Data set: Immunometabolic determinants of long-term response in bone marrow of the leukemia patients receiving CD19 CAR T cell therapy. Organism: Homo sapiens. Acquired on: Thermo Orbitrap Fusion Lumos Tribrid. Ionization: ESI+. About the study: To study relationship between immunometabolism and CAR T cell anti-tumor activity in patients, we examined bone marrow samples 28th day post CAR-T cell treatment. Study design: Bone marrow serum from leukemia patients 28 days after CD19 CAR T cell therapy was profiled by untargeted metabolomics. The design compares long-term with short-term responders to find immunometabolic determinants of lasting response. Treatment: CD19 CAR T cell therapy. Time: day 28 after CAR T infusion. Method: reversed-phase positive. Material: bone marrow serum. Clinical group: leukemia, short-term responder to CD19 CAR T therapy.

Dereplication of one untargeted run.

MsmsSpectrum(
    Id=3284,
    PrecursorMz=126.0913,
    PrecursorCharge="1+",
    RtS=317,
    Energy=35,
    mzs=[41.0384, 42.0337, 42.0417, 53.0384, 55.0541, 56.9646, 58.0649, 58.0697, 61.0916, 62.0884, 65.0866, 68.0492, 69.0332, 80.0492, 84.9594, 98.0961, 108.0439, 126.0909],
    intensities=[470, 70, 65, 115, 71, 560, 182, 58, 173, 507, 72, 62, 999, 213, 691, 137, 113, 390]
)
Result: The ion is C7H12NO+.
Candidates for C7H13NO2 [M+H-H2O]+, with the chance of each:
  N-(2-Hydroxypropyl)methacrylamide, C=C(C)C(=O)NCC(C)O 0.15
  not listed 0.85
Peak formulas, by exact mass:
  41.0384 = C3H5+ loss of C4H7NO
  42.0337 = C2H4N+ loss of C5H8O
  53.0384 = C4H5+ loss of C3H7NO
  55.0541 = C4H7+ loss of C3H5NO
  58.0649 = C3H8N+ loss of C4H4O
  68.0492 = C4H6N+ loss of C3H6O
  69.0332 = C4H5O+ loss of C3H7N
  80.0492 = C5H6N+ loss of C2H6O
  98.0961 = C6H12N+ loss of CO
  126.0909 = C7H12NO+ (precursor)

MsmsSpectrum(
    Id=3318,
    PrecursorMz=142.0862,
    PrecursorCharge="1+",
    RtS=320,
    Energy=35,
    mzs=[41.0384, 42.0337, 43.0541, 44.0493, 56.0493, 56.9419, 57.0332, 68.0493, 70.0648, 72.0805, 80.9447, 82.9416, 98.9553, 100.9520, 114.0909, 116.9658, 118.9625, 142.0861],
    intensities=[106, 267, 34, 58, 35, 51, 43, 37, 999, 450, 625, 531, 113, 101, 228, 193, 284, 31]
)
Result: The ion is C7H12NO2+.
Peak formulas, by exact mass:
  41.0384 = C3H5+
  42.0337 = C2H4N+
  44.0493 = C2H6N+ loss of C5H6O2
  57.0332 = C3H5O+ loss of C4H7NO
  70.0648 = C4H8N+ loss of C3H4O2
  72.0805 = C4H10N+ loss of C3H2O2
  114.0909 = C6H12NO+ loss of CO
  142.0861 = C7H12NO2+ (precursor)

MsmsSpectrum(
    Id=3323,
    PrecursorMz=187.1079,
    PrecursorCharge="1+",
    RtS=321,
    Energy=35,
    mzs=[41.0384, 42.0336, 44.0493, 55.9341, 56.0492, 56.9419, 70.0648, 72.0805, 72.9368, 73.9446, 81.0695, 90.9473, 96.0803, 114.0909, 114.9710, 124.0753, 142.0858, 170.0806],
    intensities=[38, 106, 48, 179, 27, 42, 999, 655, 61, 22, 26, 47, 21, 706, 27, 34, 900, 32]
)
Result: C8H15N2O3+; most likely C8H14N2O3 as [M+H]+. No structure assigned.
Peak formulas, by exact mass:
  42.0336 = C2H4N+
  44.0493 = C2H6N+
  70.0648 = C4H8N+
  72.0805 = C4H10N+
  114.0909 = C6H12NO+ loss of C2H3NO2
  142.0858 = C7H12NO2+ loss of CH3NO

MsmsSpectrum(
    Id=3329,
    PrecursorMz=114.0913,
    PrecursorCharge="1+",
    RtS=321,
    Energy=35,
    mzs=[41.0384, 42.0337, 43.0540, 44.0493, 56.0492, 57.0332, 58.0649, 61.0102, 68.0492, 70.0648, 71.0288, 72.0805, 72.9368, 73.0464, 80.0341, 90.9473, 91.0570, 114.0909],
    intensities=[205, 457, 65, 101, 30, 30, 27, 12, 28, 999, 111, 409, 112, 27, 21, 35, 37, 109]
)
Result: C6H12NO+; most likely C6H11NO as [M+H]+. No structure assigned.
Peak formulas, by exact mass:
  41.0384 = C3H5+ loss of C3H7NO
  42.0337 = C2H4N+ loss of C4H8O
  43.0540 = C3H7+ loss of C3H5NO
  44.0493 = C2H6N+ loss of C4H6O
  70.0648 = C4H8N+ loss of C2H4O
  72.0805 = C4H10N+ loss of C2H2O
  114.0909 = C6H12NO+ (precursor)

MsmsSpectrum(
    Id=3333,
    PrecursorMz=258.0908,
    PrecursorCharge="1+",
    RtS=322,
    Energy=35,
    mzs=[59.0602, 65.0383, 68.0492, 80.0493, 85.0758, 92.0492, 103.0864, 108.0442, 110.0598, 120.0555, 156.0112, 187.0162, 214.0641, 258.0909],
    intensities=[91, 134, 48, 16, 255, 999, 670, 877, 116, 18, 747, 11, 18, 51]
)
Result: C10H16N3O3S+; most likely C10H15N3O3S as [M+H]+. No structure assigned.
Peak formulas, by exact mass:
  59.0602 = C2H7N2+
  65.0383 = C5H5+
  68.0492 = C4H6N+
  85.0758 = C4H9N2+
  92.0492 = C6H6N+
  103.0864 = C4H11N2O+
  108.0442 = C6H6NO+
  110.0598 = C6H8NO+
  156.0112 = C6H6NO2S+
  258.0909 = C10H16N3O3S+ (precursor)

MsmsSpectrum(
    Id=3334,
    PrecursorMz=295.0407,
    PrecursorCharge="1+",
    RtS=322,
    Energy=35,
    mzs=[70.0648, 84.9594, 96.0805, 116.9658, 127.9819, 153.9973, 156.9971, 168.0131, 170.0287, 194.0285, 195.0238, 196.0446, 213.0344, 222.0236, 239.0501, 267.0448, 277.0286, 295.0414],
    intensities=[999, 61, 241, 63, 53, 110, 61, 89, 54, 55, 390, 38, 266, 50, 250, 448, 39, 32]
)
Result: C8H11N2O10+ fits the precursor and fragments; [M+H]+ of C8H10N2O10. Structure not assigned.
Peak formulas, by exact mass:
  70.0648 = C4H8N+
  153.9973 = C2H4NO7+
  156.9971 = C2H5O8+
  168.0131 = C3H6NO7+
  170.0287 = C3H8NO7+
  194.0285 = C5H8NO7+
  195.0238 = C4H7N2O7+
  213.0344 = C4H9N2O8+ loss of C4H2O2
  222.0236 = C6H8NO8+ loss of C2H3NO2
  239.0501 = C6H11N2O8+ loss of C2O2
  267.0448 = C7H11N2O9+ loss of CO
  295.0414 = C8H11N2O10+ (precursor)

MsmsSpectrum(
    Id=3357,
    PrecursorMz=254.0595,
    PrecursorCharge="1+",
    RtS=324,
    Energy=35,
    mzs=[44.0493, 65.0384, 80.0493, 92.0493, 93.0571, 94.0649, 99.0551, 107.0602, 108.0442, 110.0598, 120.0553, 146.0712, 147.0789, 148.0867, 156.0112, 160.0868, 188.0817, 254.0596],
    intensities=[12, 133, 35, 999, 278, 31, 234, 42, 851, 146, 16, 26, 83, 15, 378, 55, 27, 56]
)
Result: The ion is C10H12N3O3S+. Class: Benzene and substituted derivatives.
Peak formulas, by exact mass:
  65.0384 = C5H5+
  92.0493 = C6H6N+
  93.0571 = C6H7N+•
  99.0551 = C4H7N2O+
  107.0602 = C6H7N2+
  108.0442 = C6H6NO+
  110.0598 = C6H8NO+
  156.0112 = C6H6NO2S+ loss of C4H6N2O
  160.0868 = C9H10N3+ loss of CH2O3S
  254.0596 = C10H12N3O3S+ (precursor)

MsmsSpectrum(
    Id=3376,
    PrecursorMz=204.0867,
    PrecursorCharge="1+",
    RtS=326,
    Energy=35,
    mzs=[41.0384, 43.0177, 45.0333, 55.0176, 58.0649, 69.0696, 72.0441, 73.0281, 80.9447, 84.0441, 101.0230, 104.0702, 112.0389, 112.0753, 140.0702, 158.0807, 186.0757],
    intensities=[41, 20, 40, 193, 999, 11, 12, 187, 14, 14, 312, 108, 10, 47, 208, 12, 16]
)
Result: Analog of 2-(3-carboxypropanoylamino)-3-methylpentanoic acid (CCC(C)C(NC(=O)CCC(=O)O)C(=O)O); mass difference -28.0313, -C2H4. Ion C8H14NO5+, neutral C8H13NO5. The link is tentative.
Peak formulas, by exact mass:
  41.0384 = C3H5+
  45.0333 = C2H5O+
  55.0176 = C3H3O+
  58.0649 = C3H8N+
  69.0696 = C5H9+
  72.0441 = C3H6NO+
  73.0281 = C3H5O2+
  84.0441 = C4H6NO+
  101.0230 = C4H5O3+
  104.0702 = C4H10NO2+
  140.0702 = C7H10NO2+ loss of CH2O2 + H2O
  158.0807 = C7H12NO3+ loss of CH2O2
  186.0757 = C8H12NO4+ loss of H2O

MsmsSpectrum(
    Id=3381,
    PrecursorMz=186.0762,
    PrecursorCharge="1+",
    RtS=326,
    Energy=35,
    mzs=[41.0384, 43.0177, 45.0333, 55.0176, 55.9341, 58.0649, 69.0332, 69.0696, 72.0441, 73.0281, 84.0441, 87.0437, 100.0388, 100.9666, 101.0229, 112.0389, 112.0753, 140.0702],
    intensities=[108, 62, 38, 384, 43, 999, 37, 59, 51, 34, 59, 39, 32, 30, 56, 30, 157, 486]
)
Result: The ion is C8H12NO4+.
Peak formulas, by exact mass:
  41.0384 = C3H5+
  43.0177 = C2H3O+
  55.0176 = C3H3O+
  58.0649 = C3H8N+
  69.0696 = C5H9+
  72.0441 = C3H6NO+
  84.0441 = C4H6NO+
  101.0229 = C4H5O3+ loss of C4H7NO
  112.0753 = C6H10NO+ loss of C2H2O3
  140.0702 = C7H10NO2+ loss of CH2O2

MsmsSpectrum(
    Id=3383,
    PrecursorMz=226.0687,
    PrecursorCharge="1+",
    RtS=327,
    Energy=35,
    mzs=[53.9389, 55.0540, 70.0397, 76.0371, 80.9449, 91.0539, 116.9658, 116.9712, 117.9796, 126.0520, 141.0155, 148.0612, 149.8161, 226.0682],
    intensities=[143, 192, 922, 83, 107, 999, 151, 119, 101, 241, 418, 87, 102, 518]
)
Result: C8H13NNaO5+; most likely C8H13NO5 as [M+Na]+. No structure assigned. Another ion of the same compound would help confirm this.
Peak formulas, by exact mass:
  55.0540 = C4H7+
  91.0539 = C7H7+
  126.0520 = C4H9NNaO2+
  141.0155 = C4H6NaO4+ loss of C4H7NO
  226.0682 = C8H13NNaO5+ (precursor)

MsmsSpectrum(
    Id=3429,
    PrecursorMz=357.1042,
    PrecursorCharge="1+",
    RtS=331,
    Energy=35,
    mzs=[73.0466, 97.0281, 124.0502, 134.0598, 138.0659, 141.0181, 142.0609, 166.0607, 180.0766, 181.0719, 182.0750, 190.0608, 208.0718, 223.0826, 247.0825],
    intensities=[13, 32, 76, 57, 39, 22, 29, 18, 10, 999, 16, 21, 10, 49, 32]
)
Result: Ion C13H17N4O8+; neutral C13H16N4O8, RDBE 8; structure open.
Peak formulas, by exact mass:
  124.0502 = C5H6N3O+
  134.0598 = C8H8NO+
  181.0719 = C7H9N4O2+
  223.0826 = C9H11N4O3+

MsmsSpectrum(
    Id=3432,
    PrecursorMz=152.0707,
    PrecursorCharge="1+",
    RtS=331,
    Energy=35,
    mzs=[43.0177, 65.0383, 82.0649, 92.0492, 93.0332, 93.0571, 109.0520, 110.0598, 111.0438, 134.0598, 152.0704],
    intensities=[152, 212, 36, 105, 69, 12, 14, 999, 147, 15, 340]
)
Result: C8H9NO2, seen as [M+H]+. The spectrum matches Acetaminophen, CC(=O)Nc1ccc(O)cc1 (MSI level 2). The isomer 3-Acetamidophenol (CC(=O)Nc1cccc(O)c1) fits about as well.
Peak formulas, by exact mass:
  43.0177 = C2H3O+
  65.0383 = C5H5+ loss of C3H5NO2
  82.0649 = C5H8N+ loss of C3H2O2
  92.0492 = C6H6N+ loss of C2H4O2
  93.0332 = C6H5O+ loss of C2H5NO
  110.0598 = C6H8NO+ loss of C2H2O
  111.0438 = C6H7O2+ loss of C2H3N
  134.0598 = C8H8NO+ loss of H2O
  152.0704 = C8H10NO2+ (precursor)

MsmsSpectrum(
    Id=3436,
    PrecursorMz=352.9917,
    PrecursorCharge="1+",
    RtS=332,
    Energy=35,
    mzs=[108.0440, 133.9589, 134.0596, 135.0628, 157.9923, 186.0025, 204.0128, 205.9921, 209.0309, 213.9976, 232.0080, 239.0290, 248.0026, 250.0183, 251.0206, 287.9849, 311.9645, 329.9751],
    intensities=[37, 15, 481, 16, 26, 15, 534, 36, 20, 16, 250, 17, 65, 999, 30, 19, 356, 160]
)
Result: No annotation.

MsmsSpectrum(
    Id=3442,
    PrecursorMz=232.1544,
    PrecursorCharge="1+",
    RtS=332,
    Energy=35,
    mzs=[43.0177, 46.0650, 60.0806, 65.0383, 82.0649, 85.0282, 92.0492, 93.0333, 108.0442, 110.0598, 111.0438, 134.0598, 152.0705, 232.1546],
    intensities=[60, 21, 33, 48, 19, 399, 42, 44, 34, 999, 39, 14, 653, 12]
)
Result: The ion is C11H22NO4+.
Peak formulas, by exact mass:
  43.0177 = C2H3O+
  65.0383 = C5H5+
  85.0282 = C4H5O2+
  92.0492 = C6H6N+
  93.0333 = C6H5O+
  110.0598 = C6H8NO+
  152.0705 = C8H10NO2+ loss of C3H12O2
  232.1546 = C11H22NO4+ (precursor)

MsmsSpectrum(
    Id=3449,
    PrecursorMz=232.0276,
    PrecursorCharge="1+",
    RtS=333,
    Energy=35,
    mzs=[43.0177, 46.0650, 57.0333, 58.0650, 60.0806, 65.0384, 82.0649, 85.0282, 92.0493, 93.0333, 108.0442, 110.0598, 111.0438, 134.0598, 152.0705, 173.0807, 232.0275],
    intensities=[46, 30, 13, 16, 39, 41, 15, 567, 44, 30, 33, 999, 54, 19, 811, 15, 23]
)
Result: Paracetamol sulfate, C8H9NO5S, [M+H]+, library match (level 2). SMILES CC(=O)Nc1ccc(OS(=O)(=O)O)cc1.
Peak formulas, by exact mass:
  65.0384 = C5H5+
  82.0649 = C5H8N+
  92.0493 = C6H6N+
  93.0333 = C6H5O+
  108.0442 = C6H6NO+
  110.0598 = C6H8NO+
  111.0438 = C6H7O2+
  134.0598 = C8H8NO+ loss of H2O4S
  152.0705 = C8H10NO2+ loss of SO3
  232.0275 = C8H10NO5S+ (precursor)

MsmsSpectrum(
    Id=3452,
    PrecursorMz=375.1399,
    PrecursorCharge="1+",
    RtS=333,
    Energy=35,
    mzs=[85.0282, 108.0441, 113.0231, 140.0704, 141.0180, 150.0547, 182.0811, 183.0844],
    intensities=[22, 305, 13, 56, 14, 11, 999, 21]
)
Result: The ion is C15H23N2O9+. Class: Organooxygen compounds.
Peak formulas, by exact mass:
  108.0441 = C6H6NO+
  140.0704 = C7H10NO2+
  182.0811 = C9H12NO3+

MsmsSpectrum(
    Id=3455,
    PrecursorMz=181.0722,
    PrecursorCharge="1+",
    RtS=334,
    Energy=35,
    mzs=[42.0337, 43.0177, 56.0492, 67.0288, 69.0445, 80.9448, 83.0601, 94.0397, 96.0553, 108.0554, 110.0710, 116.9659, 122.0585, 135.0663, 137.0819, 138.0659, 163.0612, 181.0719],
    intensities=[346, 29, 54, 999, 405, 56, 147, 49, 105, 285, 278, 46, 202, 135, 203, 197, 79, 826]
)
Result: C7H8N4O2, seen as [M+H]+. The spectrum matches Theobromine, Cn1cnc2c1c(=O)[nH]c(=O)n2C (MSI level 2). Co-elutes with 3429, which gives this ion as a fragment: possibly formed in the source.
Peak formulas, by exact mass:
  42.0337 = C2H4N+
  56.0492 = C3H6N+
  67.0288 = C3H3N2+
  69.0445 = C3H5N2+
  83.0601 = C4H7N2+ loss of C3H2N2O2
  94.0397 = C4H4N3+ loss of C3H5NO2
  96.0553 = C4H6N3+ loss of C3H3NO2
  108.0554 = C5H6N3+ loss of C2H3NO2
  110.0710 = C5H8N3+ loss of C2HNO2
  122.0585 = C5H6N4+•
  135.0663 = C6H7N4+ loss of CH2O2
  137.0819 = C6H9N4+ loss of CO2
  138.0659 = C6H8N3O+ loss of HNCO
  163.0612 = C7H7N4O+ loss of H2O
  181.0719 = C7H9N4O2+ (precursor)

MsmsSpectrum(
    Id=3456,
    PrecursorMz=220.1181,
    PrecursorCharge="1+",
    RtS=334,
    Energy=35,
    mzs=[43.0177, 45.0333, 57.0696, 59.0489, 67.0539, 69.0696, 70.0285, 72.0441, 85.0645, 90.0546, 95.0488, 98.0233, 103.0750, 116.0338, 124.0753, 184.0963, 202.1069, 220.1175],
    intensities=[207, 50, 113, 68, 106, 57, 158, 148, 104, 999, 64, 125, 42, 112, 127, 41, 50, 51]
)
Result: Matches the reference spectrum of pantothenic acid. Formula C9H17NO5, ion [M+H]+, structure CC(C)(CO)C(O)C(=O)NCCC(=O)O.
Peak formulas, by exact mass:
  43.0177 = C2H3O+
  45.0333 = C2H5O+
  57.0696 = C4H9+
  59.0489 = C3H7O+
  67.0539 = C5H7+
  69.0696 = C5H9+
  70.0285 = C3H4NO+
  72.0441 = C3H6NO+
  85.0645 = C5H9O+
  90.0546 = C3H8NO2+
  95.0488 = C6H7O+
  98.0233 = C4H4NO2+
  103.0750 = C5H11O2+
  116.0338 = C4H6NO3+
  124.0753 = C7H10NO+ loss of C2H8O4
  184.0963 = C9H14NO3+ loss of 2 H2O
  202.1069 = C9H16NO4+ loss of H2O
  220.1175 = C9H18NO5+ (precursor)

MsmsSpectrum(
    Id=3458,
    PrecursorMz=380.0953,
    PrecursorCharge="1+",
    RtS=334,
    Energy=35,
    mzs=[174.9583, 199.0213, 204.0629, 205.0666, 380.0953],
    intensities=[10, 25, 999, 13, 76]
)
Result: C15H19NNaO9+; most likely C15H19NO9 as [M+Na]+. No structure assigned.
Peak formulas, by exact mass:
  204.0629 = C9H11NNaO3+
  380.0953 = C15H19NNaO9+ (precursor)

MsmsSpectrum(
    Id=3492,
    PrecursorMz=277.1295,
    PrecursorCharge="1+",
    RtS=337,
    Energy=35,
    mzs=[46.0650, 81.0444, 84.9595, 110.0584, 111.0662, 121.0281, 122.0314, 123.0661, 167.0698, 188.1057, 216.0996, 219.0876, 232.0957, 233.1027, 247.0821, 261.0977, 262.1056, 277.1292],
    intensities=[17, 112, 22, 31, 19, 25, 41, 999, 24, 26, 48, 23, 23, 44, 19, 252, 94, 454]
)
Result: Level 3: C13H16N4O3 | [M+H]+ | 4-Desmethyltrimethoprim or isomer | COc1cc(Cc2cnc(N)nc2N)cc(OC)c1O The isomer 3-Desmethyltrimethoprim (COc1cc(Cc2cnc(N)nc2N)cc(O)c1OC) fits about as well.
Peak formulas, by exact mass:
  81.0444 = C4H5N2+
  111.0662 = C4H7N4+
  123.0661 = C5H7N4+
  167.0698 = C9H11O3+
  188.1057 = C12H14NO+ loss of CH3N3O2
  219.0876 = C10H11N4O2+ loss of C3H6O
  233.1027 = C11H13N4O2+ loss of C2H4O
  247.0821 = C11H11N4O3+ loss of C2H6
  261.0977 = C12H13N4O3+ loss of CH4
  277.1292 = C13H17N4O3+ (precursor)

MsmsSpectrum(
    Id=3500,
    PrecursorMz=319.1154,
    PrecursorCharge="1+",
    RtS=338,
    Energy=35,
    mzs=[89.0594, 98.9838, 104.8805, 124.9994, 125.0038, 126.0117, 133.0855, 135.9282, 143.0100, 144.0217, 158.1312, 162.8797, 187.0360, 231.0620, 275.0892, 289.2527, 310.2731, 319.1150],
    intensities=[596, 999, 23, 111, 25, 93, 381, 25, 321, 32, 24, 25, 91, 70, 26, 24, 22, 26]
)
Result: C10H24O9P+; most likely C10H23O9P as [M+H]+. No structure assigned.
Candidates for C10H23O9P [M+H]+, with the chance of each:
  O=P(OCCO)(OCCO)OCCOCCOCCO (in silico) 0.11
  O=P(O)(OCCOCCO)OCCOCCOCCO (in silico) 0.05
  O=P(OCCO)(OCCOCCO)OCCOCCO (in silico) 0.03
  O=P(O)(O)OCCOCCOCCOCCOCCO (in silico) 0.03
  not listed 0.78
Peak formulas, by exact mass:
  89.0594 = C4H9O2+
  98.9838 = H4O4P+
  124.9994 = C2H6O4P+
  133.0855 = C6H13O3+
  143.0100 = C2H8O5P+
  187.0360 = C4H12O6P+
  231.0620 = C6H16O7P+ loss of C4H8O2
  319.1150 = C10H24O9P+ (precursor)

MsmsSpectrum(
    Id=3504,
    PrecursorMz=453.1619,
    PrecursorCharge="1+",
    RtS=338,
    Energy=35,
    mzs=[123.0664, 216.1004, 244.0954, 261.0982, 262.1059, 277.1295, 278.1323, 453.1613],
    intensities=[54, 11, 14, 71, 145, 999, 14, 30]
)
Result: C19H25N4O9+; most likely C19H24N4O9 as [M+H]+. No structure assigned.
Peak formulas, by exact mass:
  123.0664 = C5H7N4+
  261.0982 = C12H13N4O3+
  262.1059 = C14H16NO4+
  277.1295 = C13H17N4O3+
  453.1613 = C19H25N4O9+ (precursor)

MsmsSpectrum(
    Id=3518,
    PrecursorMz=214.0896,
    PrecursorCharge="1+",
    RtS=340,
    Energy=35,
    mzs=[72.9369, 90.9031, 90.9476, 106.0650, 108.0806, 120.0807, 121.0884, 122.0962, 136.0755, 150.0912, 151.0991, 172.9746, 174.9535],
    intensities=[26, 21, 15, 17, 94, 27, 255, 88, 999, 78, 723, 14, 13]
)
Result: C10H16NO2S+; most likely C10H15NO2S as [M+H]+. No structure assigned.
Candidates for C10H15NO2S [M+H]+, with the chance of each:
  4-methoxy-3,5-dimethyl-2-(methylsulfinylmethyl)pyridine, COc1c(C)cnc(CS(C)=O)c1C 0.27
  not listed 0.73
Peak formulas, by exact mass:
  108.0806 = C7H10N+
  121.0884 = C8H11N+•
  122.0962 = C8H12N+ loss of C2H4O2S
  136.0755 = C8H10NO+ loss of C2H6OS
  150.0912 = C9H12NO+ loss of CH4OS
  151.0991 = C9H13NO+•

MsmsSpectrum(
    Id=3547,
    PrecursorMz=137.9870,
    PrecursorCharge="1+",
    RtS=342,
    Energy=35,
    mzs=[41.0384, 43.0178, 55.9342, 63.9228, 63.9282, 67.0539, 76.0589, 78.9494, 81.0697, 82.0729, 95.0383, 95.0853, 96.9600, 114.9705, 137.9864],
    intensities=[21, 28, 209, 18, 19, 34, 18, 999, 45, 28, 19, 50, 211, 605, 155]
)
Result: No annotation.

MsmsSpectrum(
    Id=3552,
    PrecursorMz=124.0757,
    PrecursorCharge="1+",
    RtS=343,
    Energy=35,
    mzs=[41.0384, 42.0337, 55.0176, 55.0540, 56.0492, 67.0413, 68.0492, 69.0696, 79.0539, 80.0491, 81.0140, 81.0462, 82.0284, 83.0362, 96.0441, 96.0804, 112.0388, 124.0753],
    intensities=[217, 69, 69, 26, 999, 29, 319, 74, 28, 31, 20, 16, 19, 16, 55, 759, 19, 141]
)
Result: The ion is C7H10NO+.
Peak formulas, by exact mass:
  41.0384 = C3H5+ loss of C4H5NO
  42.0337 = C2H4N+ loss of C5H6O
  55.0176 = C3H3O+ loss of C4H7N
  56.0492 = C3H6N+ loss of C4H4O
  68.0492 = C4H6N+ loss of C3H4O
  69.0696 = C5H9+ loss of C2HNO
  96.0441 = C5H6NO+ loss of C2H4
  96.0804 = C6H10N+ loss of CO
  124.0753 = C7H10NO+ (precursor)

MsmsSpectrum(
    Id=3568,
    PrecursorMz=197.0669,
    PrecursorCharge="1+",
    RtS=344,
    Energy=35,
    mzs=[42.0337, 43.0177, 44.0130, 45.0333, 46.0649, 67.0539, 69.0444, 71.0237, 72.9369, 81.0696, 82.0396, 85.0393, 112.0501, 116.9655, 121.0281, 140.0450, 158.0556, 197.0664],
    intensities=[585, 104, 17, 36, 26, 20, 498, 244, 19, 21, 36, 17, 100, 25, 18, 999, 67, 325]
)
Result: C7H9N4O3+; most likely C7H8N4O3 as [M+H]+. No structure assigned.
Candidates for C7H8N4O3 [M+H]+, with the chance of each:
  1,7-dimethyluric acid, Cn1c(=O)[nH]c2[nH]c(=O)n(C)c2c1=O 0.12
  not listed 0.88
Peak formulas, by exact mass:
  42.0337 = C2H4N+
  43.0177 = C2H3O+
  69.0444 = C3H5N2+
  71.0237 = C2H3N2O+
  112.0501 = C4H6N3O+ loss of C3H3NO2
  140.0450 = C5H6N3O2+ loss of C2H3NO
  158.0556 = C5H8N3O3+ loss of C2HN
  197.0664 = C7H9N4O3+ (precursor)

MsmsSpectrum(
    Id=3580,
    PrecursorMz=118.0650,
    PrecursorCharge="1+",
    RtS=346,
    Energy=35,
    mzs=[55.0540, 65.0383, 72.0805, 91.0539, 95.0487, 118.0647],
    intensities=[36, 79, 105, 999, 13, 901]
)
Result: The ion is C8H8N+.
Peak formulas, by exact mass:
  65.0383 = C5H5+ loss of C3H3N
  91.0539 = C7H7+ loss of HCN
  118.0647 = C8H8N+ (precursor)

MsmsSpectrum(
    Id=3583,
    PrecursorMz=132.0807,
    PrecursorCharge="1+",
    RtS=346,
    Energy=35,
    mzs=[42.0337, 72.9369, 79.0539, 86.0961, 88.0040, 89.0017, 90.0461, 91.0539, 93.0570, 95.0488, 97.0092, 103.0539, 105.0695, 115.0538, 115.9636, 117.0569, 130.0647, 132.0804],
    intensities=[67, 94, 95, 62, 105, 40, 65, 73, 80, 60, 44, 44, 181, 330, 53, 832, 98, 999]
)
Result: The ion is C9H10N+.
Peak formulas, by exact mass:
  42.0337 = C2H4N+ loss of C7H6
  79.0539 = C6H7+ loss of C3H3N
  91.0539 = C7H7+ loss of C2H3N
  103.0539 = C8H7+ loss of CH3N
  105.0695 = C8H9+ loss of HCN
  115.0538 = C9H7+ loss of NH3
  117.0569 = C8H7N+•
  132.0804 = C9H10N+ (precursor)

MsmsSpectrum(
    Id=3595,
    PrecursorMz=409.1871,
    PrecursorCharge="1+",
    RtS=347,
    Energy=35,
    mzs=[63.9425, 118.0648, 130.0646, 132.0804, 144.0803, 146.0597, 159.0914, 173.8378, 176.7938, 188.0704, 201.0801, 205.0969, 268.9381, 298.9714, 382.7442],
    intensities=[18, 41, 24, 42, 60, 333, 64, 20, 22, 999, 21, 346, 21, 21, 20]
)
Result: The ion is C22H25N4O4+.
Candidates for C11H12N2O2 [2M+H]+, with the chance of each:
  Tryptophan, NC(Cc1c[nH]c2ccccc12)C(=O)O 0.30
  not listed 0.70
Peak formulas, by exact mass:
  118.0648 = C8H8N+
  132.0804 = C9H10N+
  144.0803 = C10H10N+
  146.0597 = C9H8NO+
  159.0914 = C10H11N2+
  188.0704 = C11H10NO2+
  205.0969 = C11H13N2O2+
